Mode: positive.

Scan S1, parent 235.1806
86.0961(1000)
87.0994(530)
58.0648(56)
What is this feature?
C14H23N2O+; most likely C14H22N2O as [M+H]+. No structure assigned. Eluted at 6.4 min. Energy setting: 35.
Annotated peaks: 86.0961 = C5H12N+ (C9H11NO lost); 58.0648 = C3H8N+ (C11H15NO lost)

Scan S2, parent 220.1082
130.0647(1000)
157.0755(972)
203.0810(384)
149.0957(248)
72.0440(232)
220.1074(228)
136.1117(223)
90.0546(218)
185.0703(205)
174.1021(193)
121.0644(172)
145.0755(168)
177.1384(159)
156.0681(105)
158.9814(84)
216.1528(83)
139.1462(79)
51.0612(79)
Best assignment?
C11H14N3O2+; most likely C11H13N3O2 as [M+H]+. No structure assigned. Eluted at 6.4 min. Energy setting: 35.
Annotated peaks: 220.1074 = C11H14N3O2+ (precursor); 203.0810 = C11H11N2O2+ (NH3 lost); 185.0703 = C11H9N2O+ (H2O + NH3 lost); 174.1021 = C10H12N3+ (CH2O2 lost); 157.0755 = C10H9N2+ (CH5NO2 lost); 156.0681 = C10H8N2+•; 149.0957 = C10H13O+ (CHN3O lost); 145.0755 = C9H9N2+ (C2H5NO2 lost); 136.1117 = C9H14N+ (C2N2O2 lost); 130.0647 = C9H8N+ (C2H6N2O2 lost); 121.0644 = C8H9O+ (C3H5N3O lost); 90.0546 = C3H8NO2+ (C8H6N2 lost); 72.0440 = C3H6NO+ (C8H8N2O lost)

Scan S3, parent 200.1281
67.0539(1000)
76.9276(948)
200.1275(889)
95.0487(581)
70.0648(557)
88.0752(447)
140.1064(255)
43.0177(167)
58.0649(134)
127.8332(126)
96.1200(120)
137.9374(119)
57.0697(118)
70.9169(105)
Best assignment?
The ion is C10H18NO3+. Eluted at 6.5 min. Energy setting: 35.
Annotated peaks: 200.1275 = C10H18NO3+ (precursor); 140.1064 = C8H14NO+ (C2H4O2 lost); 95.0487 = C6H7O+ (C4H11NO2 lost); 88.0752 = C4H10NO+ (C6H8O2 lost); 70.0648 = C4H8N+ (C6H10O3 lost); 67.0539 = C5H7+ (C5H11NO3 lost); 58.0649 = C3H8N+ (C7H10O3 lost); 57.0697 = C4H9+ (C6H9NO3 lost); 43.0177 = C2H3O+ (C8H15NO2 lost)

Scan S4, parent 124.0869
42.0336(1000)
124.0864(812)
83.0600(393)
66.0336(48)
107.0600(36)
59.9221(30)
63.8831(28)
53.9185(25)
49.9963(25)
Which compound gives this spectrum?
The ion is C6H10N3+. Eluted at 6.5 min. Energy setting: 35.
Annotated peaks: 124.0864 = C6H10N3+ (precursor); 83.0600 = C4H7N2+ (C2H3N lost); 66.0336 = C4H4N+ (C2H6N2 lost); 42.0336 = C2H4N+ (C4H6N2 lost)

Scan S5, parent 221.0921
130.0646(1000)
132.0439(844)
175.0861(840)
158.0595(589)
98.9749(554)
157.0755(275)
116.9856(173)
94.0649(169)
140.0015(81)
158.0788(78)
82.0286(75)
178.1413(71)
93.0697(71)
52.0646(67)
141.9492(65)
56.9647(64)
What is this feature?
C11H13N2O3+; most likely C11H12N2O3 as [M+H]+. No structure assigned. Eluted at 6.5 min. Energy setting: 35.
Annotated peaks: 175.0861 = C10H11N2O+ (CH2O2 lost); 158.0595 = C10H8NO+ (CH5NO2 lost); 157.0755 = C10H9N2+ (CH2O2 + H2O lost); 132.0439 = C8H6NO+ (C3H7NO2 lost); 130.0646 = C9H8N+ (C2H5NO3 lost); 94.0649 = C6H8N+ (C5H5NO3 lost); 93.0697 = C7H9+ (C4H4N2O3 lost); 82.0286 = C4H4NO+ (C7H9NO2 lost)
Candidates for C11H12N2O3 [M+H]+, with the chance of each: Oxindolylalanine, NC(CC1C(=O)Nc2ccccc21)C(=O)O (0.48); O=C(O)C1CC2c3ccccc3NOC2N1 (0.08); O=C(O)C1CC2(O)c3ccccc3NC2N1 (0.03); something else (0.41)

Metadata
Organism: Homo sapiens
MS platform: Thermo Orbitrap Fusion Lumos Tribrid
Study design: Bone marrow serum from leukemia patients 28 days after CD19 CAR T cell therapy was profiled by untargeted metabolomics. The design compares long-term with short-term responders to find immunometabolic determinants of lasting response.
Material: bone marrow serum
Time: day 28 after CAR T infusion
Treatment: CD19 CAR T cell therapy
Method: HILIC positive
Clinical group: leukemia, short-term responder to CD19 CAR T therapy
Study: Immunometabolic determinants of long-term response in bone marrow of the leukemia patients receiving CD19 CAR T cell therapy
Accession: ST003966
